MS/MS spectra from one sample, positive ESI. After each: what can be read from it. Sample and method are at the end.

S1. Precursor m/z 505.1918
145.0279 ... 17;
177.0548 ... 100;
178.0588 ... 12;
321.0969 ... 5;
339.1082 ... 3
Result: Likely formula C22H32O13 ([M+H]+, ion C22H33O13+). RT = 3.4 min.
Chance of each structure for C22H32O13 [M+H]+: COc1cc(C=CC(=O)OCC2OC(OCC(O)C(O)C(O)C(C)O)C(O)C(O)C2O)ccc1O (in silico): 0.20 | something else: 0.80
Peak formulas, by exact mass: 145.0279 C9H5O2+ | 177.0548 C10H9O3+

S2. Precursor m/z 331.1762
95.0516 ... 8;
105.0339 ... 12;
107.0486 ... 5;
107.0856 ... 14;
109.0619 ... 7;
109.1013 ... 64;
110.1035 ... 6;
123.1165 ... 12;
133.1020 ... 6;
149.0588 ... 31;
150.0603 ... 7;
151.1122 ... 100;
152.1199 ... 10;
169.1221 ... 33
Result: Likely formula C16H26O7 ([M+H]+, ion C16H27O7+). RT = 3.5 min.
Chance of each structure for C16H26O7 [M+H]+: Schizonepetoside D, C=C(COC1OC(CO)C(O)C(O)C1O)C1CCC(C)CC1=O: 0.10 | Picrocrocin, CC1=C(C=O)C(C)(C)CC(OC2OC(CO)C(O)C(O)C2O)C1: 0.05 | something else: 0.85
Peak formulas, by exact mass: 105.0339 C7H5O+ | 107.0486 C7H7O+ | 107.0856 C8H11+ | 109.1013 C8H13+ | 123.1165 C9H15+ | 133.1020 C10H13+ | 149.0588 C9H9O2+ | 151.1122 C10H15O+ | 169.1221 C10H17O2+

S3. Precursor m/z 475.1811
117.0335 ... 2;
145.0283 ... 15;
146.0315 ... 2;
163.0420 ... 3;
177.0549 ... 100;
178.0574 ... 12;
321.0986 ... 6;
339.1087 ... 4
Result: Likely formula C21H30O12 ([M+H]+, ion C21H31O12+). Class: Fatty Acyls. RT = 3.5 min.
Peak formulas, by exact mass: 145.0283 C9H5O2+ | 177.0549 C10H9O3+

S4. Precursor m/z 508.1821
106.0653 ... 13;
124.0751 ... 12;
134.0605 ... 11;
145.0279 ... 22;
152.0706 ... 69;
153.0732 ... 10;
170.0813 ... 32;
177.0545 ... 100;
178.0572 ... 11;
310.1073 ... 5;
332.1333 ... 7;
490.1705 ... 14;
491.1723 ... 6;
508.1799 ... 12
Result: Likely formula C24H29NO11 ([M+H]+, ion C24H30NO11+). RT = 3.5 min.
Chance of each structure for C24H29NO11 [M+H]+: COc1cc(C=CC(=O)OCC2OC(OCc3cnc(C)c(O)c3CO)C(O)C(O)C2O)ccc1O (in silico): 0.17 | something else: 0.83
Peak formulas, by exact mass: 106.0653 C7H8N+ | 124.0751 C7H10NO+ | 134.0605 C8H8NO+ | 145.0279 C9H5O2+ | 152.0706 C8H10NO2+ | 170.0813 C8H12NO3+ | 177.0545 C10H9O3+ | 310.1073 C18H16NO4+ | 332.1333 C14H22NO8+ | 490.1705 C24H28NO10+ (H2O lost) | 508.1799 C24H30NO11+ precursor

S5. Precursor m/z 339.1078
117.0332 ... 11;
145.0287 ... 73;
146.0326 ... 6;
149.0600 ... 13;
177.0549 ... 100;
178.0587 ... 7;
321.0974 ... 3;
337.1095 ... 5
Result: Ion formula C16H19O8+; adduct and structure open. Class: Cinnamic acids and derivatives. RT = 3.6 min.
Peak formulas, by exact mass: 117.0332 C8H5O+ | 145.0287 C9H5O2+ | 149.0600 C9H9O2+ | 177.0549 C10H9O3+

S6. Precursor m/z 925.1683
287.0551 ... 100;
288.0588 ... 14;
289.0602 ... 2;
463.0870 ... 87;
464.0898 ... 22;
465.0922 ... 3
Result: Ion formula C42H37O24+; adduct and structure open. Class: Flavonoids. RT = 3.9 min.
Peak formulas, by exact mass: 287.0551 C15H11O6+ | 463.0870 C21H19O12+

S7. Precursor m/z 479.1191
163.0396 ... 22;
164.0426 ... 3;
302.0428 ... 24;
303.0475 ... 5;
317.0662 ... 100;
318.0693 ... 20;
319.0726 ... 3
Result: Ion formula C22H23O12+; adduct and structure open. Class: Flavonoids. RT = 3.9 min.
Peak formulas, by exact mass: 163.0396 C9H7O3+ | 302.0428 C15H10O7+• | 317.0662 C16H13O7+

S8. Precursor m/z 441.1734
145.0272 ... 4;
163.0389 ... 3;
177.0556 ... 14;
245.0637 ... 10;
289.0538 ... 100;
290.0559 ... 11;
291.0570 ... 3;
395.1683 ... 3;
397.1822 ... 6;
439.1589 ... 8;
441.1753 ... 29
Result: Likely formula C19H30O10 ([M+Na]+, ion C19H30NaO10+). RT = 4.0 min.
Peak formulas, by exact mass: 177.0556 C10H9O3+ | 245.0637 C8H14NaO7+ | 289.0538 C9H14NaO9+ | 397.1822 C18H30NaO8+ (CO2 lost) | 441.1753 C19H30NaO10+ precursor

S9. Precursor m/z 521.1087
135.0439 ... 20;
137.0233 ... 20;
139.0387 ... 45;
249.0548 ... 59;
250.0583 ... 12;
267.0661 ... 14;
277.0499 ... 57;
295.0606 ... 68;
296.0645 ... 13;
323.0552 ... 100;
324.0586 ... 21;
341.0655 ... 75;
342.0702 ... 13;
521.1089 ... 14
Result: Likely formula C27H20O11 ([M+H]+, ion C27H21O11+). RT = 4.0 min.
Chance of each structure for C27H22O12 [M+H-H2O]+: Lithospermic acid, O=C(C=Cc1ccc(O)c2c1C(C(=O)O)C(c1ccc(O)c(O)c1)O2)OC(Cc1ccc(O)c(O)c1)C(=O)O: 0.09 | O=C(O)C=Cc1ccc(O)c2c1C(C(=O)OC(Cc1ccc(O)c(O)c1)C(=O)O)C(c1ccc(O)c(O)c1)O2: 0.08 | something else: 0.83
Peak formulas, by exact mass: 135.0439 C8H7O2+ | 137.0233 C7H5O3+ | 139.0387 C7H7O3+ | 249.0548 C16H9O3+ | 267.0661 C16H11O4+ | 277.0499 C17H9O4+ | 295.0606 C17H11O5+ | 323.0552 C18H11O6+ | 341.0655 C18H13O7+ | 521.1089 C27H21O11+ precursor

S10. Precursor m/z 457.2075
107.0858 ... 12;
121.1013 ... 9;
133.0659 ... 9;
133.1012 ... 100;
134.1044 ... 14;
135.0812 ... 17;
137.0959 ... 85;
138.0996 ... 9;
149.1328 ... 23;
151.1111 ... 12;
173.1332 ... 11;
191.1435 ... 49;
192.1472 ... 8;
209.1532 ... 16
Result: Ion formula C22H33O10+; adduct and structure open. Class: Fatty Acyls. RT = 4.2 min.
Peak formulas, by exact mass: 107.0858 C8H11+ | 121.1013 C9H13+ | 133.1012 C10H13+ | 135.0812 C9H11O+ | 137.0959 C9H13O+ | 149.1328 C11H17+ | 151.1111 C10H15O+ | 173.1332 C13H17+ | 191.1435 C13H19O+ | 209.1532 C13H21O2+

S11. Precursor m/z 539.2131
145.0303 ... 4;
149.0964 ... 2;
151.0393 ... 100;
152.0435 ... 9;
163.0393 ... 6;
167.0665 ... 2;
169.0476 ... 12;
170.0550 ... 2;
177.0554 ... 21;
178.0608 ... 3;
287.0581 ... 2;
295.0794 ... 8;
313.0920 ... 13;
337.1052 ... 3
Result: Ion formula C26H35O12+; adduct and structure open. Class: Tannins. RT = 4.2 min.
Peak formulas, by exact mass: 151.0393 C8H7O3+ | 163.0393 C9H7O3+ | 177.0554 C10H9O3+ | 313.0920 C14H17O8+

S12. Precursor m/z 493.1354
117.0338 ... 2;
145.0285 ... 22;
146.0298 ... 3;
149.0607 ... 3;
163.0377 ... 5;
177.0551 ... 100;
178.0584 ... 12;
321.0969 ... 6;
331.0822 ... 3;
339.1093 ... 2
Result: Ion formula C23H25O12+; adduct and structure open. RT = 4.3 min.
Peak formulas, by exact mass: 145.0285 C9H5O2+ | 177.0551 C10H9O3+ | 321.0969 C16H17O7+

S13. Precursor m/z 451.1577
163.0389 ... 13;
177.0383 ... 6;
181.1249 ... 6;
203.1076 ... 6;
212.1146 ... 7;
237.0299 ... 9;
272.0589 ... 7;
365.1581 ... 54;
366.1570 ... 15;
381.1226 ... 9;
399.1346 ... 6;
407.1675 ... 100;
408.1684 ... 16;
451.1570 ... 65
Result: Likely formula C20H28O10 ([M+Na]+, ion C20H28NaO10+). RT = 4.5 min.
Peak formulas, by exact mass: 163.0389 C9H7O3+ | 203.1076 C13H15O2+ | 365.1581 C17H26NaO7+ (C3H2O3 lost) | 407.1675 C19H28NaO8+ (CO2 lost) | 451.1570 C20H28NaO10+ precursor

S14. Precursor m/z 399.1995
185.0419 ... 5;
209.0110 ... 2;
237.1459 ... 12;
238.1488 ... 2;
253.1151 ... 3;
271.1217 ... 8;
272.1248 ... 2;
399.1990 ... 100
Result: Likely formula C18H32O8 ([M+Na]+, ion C18H32NaO8+). Class: Fatty Acyls. RT = 4.6 min.
Peak formulas, by exact mass: 185.0419 C6H10NaO5+ | 237.1459 C12H22NaO3+ | 399.1990 C18H32NaO8+ precursor

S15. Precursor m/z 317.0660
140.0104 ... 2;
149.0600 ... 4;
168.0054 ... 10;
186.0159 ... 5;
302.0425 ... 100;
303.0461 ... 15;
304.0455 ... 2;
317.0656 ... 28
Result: Ion formula C16H13O7+; adduct and structure open. Class: Flavonoids. RT = 4.6 min.
Peak formulas, by exact mass: 149.0600 C9H9O2+ | 168.0054 C7H4O5+• | 302.0425 C15H10O7+• | 317.0656 C16H13O7+ precursor

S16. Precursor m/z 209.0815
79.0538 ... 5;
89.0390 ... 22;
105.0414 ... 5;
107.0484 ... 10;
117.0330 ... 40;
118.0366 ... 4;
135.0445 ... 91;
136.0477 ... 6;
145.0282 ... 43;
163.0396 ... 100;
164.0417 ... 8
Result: [M+H]+ of Ethyl caffeate (C11H12O4); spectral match. CCOC(=O)C=Cc1ccc(O)c(O)c1. Belongs to Phenylpropanoids and polyketides / Cinnamic acids and derivatives. RT = 4.6 min.
Peak formulas, by exact mass: 89.0390 C7H5+ | 107.0484 C7H7O+ | 117.0330 C8H5O+ (C3H8O3 lost) | 135.0445 C8H7O2+ (piece *C=Cc1ccc(O)c(O)c1) | 145.0282 C9H5O2+ (C2H8O2 lost) | 163.0396 C9H7O3+ caffeoyl acylium

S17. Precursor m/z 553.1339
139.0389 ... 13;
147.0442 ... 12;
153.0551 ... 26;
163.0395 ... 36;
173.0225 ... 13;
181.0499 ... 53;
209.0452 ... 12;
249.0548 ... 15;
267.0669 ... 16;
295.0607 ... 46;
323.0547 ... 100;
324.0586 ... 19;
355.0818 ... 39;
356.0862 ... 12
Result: Likely formula C28H24O12 ([M+H]+, ion C28H25O12+). RT = 5.0 min.
Chance of each structure for C28H24O12 [M+H]+: Monomethyl lithospermate, COC(=O)C1c2c(C=CC(=O)OC(Cc3ccc(O)c(O)c3)C(=O)O)ccc(O)c2OC1c1ccc(O)c(O)c1: 0.18 | Schizotenuin F, COC(=O)C(=Cc1ccc(O)c(O)c1)Oc1ccc(C=CC(=O)OC(Cc2ccc(O)c(O)c2)C(=O)O)cc1O: 0.17 | something else: 0.65
Peak formulas, by exact mass: 139.0389 C7H7O3+ | 147.0442 C9H7O2+ | 153.0551 C8H9O3+ | 163.0395 C9H7O3+ | 181.0499 C9H9O4+ | 209.0452 C10H9O5+ | 249.0548 C16H9O3+ | 295.0607 C17H11O5+ | 323.0547 C18H11O6+ | 355.0818 C19H15O7+

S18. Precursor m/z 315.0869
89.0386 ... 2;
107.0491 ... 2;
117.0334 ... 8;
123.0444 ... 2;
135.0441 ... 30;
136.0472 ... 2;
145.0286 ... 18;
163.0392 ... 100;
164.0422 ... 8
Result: Likely formula C17H14O6 ([M+H]+, ion C17H15O6+). RT = 5.0 min.
Chance of each structure for C17H14O6 [M+H]+: 3,4-Dihydroxycinnamoyl-(Z)-2-(3,4-dihydroxyphenyl)ethenol, O=C(C=Cc1ccc(O)c(O)c1)OC=Cc1ccc(O)c(O)c1: 0.27 | O=C(C=Cc1ccc(O)c(O)c1)Cc1ccc(O)cc1C(=O)O: 0.06 | O=C(C=Cc1ccc(O)c(O)c1)OC=Cc1cc(O)cc(O)c1: 0.04 | something else: 0.63
Peak formulas, by exact mass: 117.0334 C8H5O+ | 135.0441 C8H7O2+ | 145.0286 C9H5O2+ | 163.0392 C9H7O3+

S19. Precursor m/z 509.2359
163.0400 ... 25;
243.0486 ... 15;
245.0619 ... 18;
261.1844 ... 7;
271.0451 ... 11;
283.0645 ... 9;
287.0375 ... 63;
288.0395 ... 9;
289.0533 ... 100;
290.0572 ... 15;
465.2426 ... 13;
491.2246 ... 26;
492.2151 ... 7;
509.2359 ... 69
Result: Likely formula C24H38O10 ([M+Na]+, ion C24H38NaO10+). RT = 5.1 min.
Peak formulas, by exact mass: 163.0400 C9H7O3+ | 243.0486 C8H12NaO7+ | 261.1844 C17H25O2+ | 271.0451 C11H11O8+ | 283.0645 C7H16NaO10+ | 287.0375 C9H12NaO9+ | 289.0533 C9H14NaO9+ | 491.2246 C24H36NaO9+ (H2O lost) | 509.2359 C24H38NaO10+ precursor

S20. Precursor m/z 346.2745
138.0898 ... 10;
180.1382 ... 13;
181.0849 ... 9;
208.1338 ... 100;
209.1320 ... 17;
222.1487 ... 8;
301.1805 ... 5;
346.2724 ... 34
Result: Ion formula C22H36NO2+; adduct and structure open. RT = 5.1 min.
Peak formulas, by exact mass: 180.1382 C11H18NO+ | 208.1338 C12H18NO2+ | 222.1487 C13H20NO2+ | 346.2724 C22H36NO2+ precursor

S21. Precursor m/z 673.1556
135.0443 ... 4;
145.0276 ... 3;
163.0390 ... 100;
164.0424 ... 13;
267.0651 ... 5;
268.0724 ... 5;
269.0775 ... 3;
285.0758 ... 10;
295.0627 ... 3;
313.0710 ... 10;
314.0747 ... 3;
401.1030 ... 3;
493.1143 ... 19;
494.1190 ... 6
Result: Likely formula C35H28O14 ([M+H]+, ion C35H29O14+). RT = 5.2 min.
Chance of each structure for C35H28O14 [M+H]+: O=C(C=Cc1ccc(O)c(O)c1)OC(Cc1ccc(O)c2c1C(C(=O)OC=Cc1ccc(O)c(O)c1)C(c1ccc(O)c(O)c1)O2)C(=O)O (in silico): 0.11 | something else: 0.89
Peak formulas, by exact mass: 135.0443 C8H7O2+ | 163.0390 C9H7O3+ | 267.0651 C16H11O4+ | 285.0758 C16H13O5+ | 313.0710 C17H13O6+ | 493.1143 C26H21O10+

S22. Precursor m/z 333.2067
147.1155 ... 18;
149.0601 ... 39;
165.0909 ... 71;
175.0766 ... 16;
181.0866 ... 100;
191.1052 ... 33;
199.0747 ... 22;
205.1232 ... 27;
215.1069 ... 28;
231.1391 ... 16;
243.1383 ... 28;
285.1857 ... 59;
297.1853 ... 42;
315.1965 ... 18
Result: Likely formula C20H28O4 ([M+H]+, ion C20H29O4+). RT = 5.3 min.
Peak formulas, by exact mass: 149.0601 C9H9O2+ | 165.0909 C10H13O2+ | 181.0866 C10H13O3+ | 205.1232 C13H17O2+ | 215.1069 C14H15O2+ | 243.1383 C16H19O2+ (C4H10O2 lost) | 285.1857 C19H25O2+ (CH4O2 lost) | 297.1853 C20H25O2+ (2 H2O lost) | 315.1965 C20H27O3+ (H2O lost)

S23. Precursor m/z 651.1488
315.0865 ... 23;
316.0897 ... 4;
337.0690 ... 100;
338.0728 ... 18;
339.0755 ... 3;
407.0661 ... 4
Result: Ion formula C34H28NaO12+; adduct and structure open. Class: Isoflavonoids. RT = 5.4 min.
Peak formulas, by exact mass: 315.0865 C17H15O6+ | 337.0690 C17H14NaO6+

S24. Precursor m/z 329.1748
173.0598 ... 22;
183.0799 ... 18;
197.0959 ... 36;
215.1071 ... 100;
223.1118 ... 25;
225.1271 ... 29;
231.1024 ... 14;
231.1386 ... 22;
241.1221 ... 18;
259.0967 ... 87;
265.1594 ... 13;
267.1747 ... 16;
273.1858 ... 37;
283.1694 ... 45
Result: Ion formula C20H25O4+; adduct and structure open. RT = 5.6 min.
Peak formulas, by exact mass: 173.0598 C11H9O2+ | 183.0799 C13H11O+ | 197.0959 C14H13O+ | 215.1071 C14H15O2+ | 223.1118 C16H15O+ | 225.1271 C16H17O+ | 231.1024 C14H15O3+ (C6H10O lost) | 231.1386 C15H19O2+ (C5H6O2 lost) | 241.1221 C16H17O2+ (C4H8O2 lost) | 259.0967 C15H15O4+ (C5H10 lost) | 265.1594 C19H21O+ (CH2O2 + H2O lost) | 267.1747 C19H23O+ (CH2O3 lost) | 273.1858 C18H25O2+ (C2O2 lost) | 283.1694 C19H23O2+ (CH2O2 lost)

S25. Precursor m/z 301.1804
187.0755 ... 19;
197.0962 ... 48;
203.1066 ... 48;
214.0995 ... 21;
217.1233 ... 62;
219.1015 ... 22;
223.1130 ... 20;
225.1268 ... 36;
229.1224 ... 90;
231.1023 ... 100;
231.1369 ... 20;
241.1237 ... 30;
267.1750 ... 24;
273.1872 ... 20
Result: Ion formula C19H25O3+; adduct and structure open. RT = 5.6 min.
Peak formulas, by exact mass: 187.0755 C12H11O2+ | 197.0962 C14H13O+ | 203.1066 C13H15O2+ (C6H10O lost) | 214.0995 C14H14O2+• | 217.1233 C14H17O2+ (C5H8O lost) | 219.1015 C13H15O3+ (C6H10 lost) | 225.1268 C16H17O+ (C3H8O2 lost) | 229.1224 C15H17O2+ (C4H8O lost) | 231.1023 C14H15O3+ (C5H10 lost)

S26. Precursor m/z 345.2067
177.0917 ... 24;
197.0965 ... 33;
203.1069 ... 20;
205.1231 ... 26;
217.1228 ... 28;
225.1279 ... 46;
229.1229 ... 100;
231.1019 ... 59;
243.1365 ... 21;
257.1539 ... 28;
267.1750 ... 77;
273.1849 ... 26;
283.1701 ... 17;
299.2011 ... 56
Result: Likely formula C21H28O4 ([M+H]+, ion C21H29O4+). Class: Prenol lipids. RT = 5.6 min.
Chance of each structure for C21H28O4 [M+H]+: COc1c(C(C)C)cc2c(c1O)C13CCC(OC1=O)C(C)(C)C3CC2: 0.16 | COc1c(C(C)C)cc2c(c1O)C13CCCC(C)(C)C1CC2OC3=O: 0.07 | CC(C)c1cc2c(c(O)c1O)C13CCCC(C)(C)C1CCC2OC3=O: 0.06 | COc1c(C(C)C)cc2c(c1O)CC13CCCC(C)(C(=O)O1)C3CC2: 0.03 | something else: 0.68
Peak formulas, by exact mass: 177.0917 C11H13O2+ | 197.0965 C14H13O+ | 203.1069 C13H15O2+ | 205.1231 C13H17O2+ | 217.1228 C14H17O2+ | 225.1279 C16H17O+ | 229.1229 C15H17O2+ | 231.1019 C14H15O3+ | 257.1539 C17H21O2+ (C4H8O2 lost) | 267.1750 C19H23O+ (C2H6O3 lost) | 273.1849 C18H25O2+ (C3H4O2 lost) | 283.1701 C19H23O2+ (C2H6O2 lost) | 299.2011 C20H27O2+ (CH2O2 lost)

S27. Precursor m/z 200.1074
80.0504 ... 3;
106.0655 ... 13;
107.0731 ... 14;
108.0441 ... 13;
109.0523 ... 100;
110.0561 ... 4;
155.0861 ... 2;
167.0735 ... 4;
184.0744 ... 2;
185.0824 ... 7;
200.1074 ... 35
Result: Likely formula C13H13NO ([M+H]+, ion C13H14NO+). Class: Benzene and substituted derivatives. RT = 5.6 min.
Peak formulas, by exact mass: 106.0655 C7H8N+ (C6H6O lost) | 107.0731 C7H9N+• | 108.0441 C6H6NO+ (C7H8 lost) | 109.0523 C6H7NO+• | 200.1074 C13H14NO+ precursor

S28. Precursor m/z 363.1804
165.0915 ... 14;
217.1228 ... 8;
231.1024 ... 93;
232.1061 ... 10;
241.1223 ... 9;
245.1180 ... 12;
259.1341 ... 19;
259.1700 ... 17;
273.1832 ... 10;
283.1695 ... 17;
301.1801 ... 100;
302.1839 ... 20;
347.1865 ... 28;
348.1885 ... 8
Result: Likely formula C20H26O6 ([M+H]+, ion C20H27O6+). RT = 5.7 min.
Peak formulas, by exact mass: 165.0915 C10H13O2+ | 217.1228 C14H17O2+ | 231.1024 C14H15O3+ | 241.1223 C16H17O2+ | 245.1180 C15H17O3+ | 259.1700 C17H23O2+ | 283.1695 C19H23O2+ (CH4O4 lost) | 301.1801 C19H25O3+ (CH2O3 lost)

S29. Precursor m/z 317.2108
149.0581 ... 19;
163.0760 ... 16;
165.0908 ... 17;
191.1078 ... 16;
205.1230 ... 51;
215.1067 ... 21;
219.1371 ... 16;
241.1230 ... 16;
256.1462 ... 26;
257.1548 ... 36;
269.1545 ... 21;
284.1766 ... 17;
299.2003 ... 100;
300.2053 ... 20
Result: Likely formula C20H28O3 ([M+H]+, ion C20H29O3+). RT = 6.0 min.
Peak formulas, by exact mass: 163.0760 C10H11O2+ | 165.0908 C10H13O2+ | 205.1230 C13H17O2+ | 215.1067 C14H15O2+ | 219.1371 C14H19O2+ (C6H10O lost) | 256.1462 C17H20O2+• | 269.1545 C18H21O2+ (C2H8O lost) | 284.1766 C19H24O2+• | 299.2003 C20H27O2+ (H2O lost)

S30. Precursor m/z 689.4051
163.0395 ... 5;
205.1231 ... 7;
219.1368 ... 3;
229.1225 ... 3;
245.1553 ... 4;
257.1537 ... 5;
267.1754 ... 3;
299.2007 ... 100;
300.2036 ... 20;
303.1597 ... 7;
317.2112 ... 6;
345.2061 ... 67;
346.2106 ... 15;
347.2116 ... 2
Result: Ion formula C42H57O8+; adduct and structure open. RT = 6.0 min.
Peak formulas, by exact mass: 163.0395 C9H7O3+ | 205.1231 C13H17O2+ | 257.1537 C17H21O2+ | 299.2007 C20H27O2+ | 303.1597 C18H23O4+ | 317.2112 C20H29O3+ | 345.2061 C21H29O4+

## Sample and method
Source given for the study: food metagenome
Instrument: maXis
Run details: food type: Sage; setting: food; material: sage; extract: ethanol; method: C18 RP-UHPLC, positive mode, Bruker maXis Impact
Project: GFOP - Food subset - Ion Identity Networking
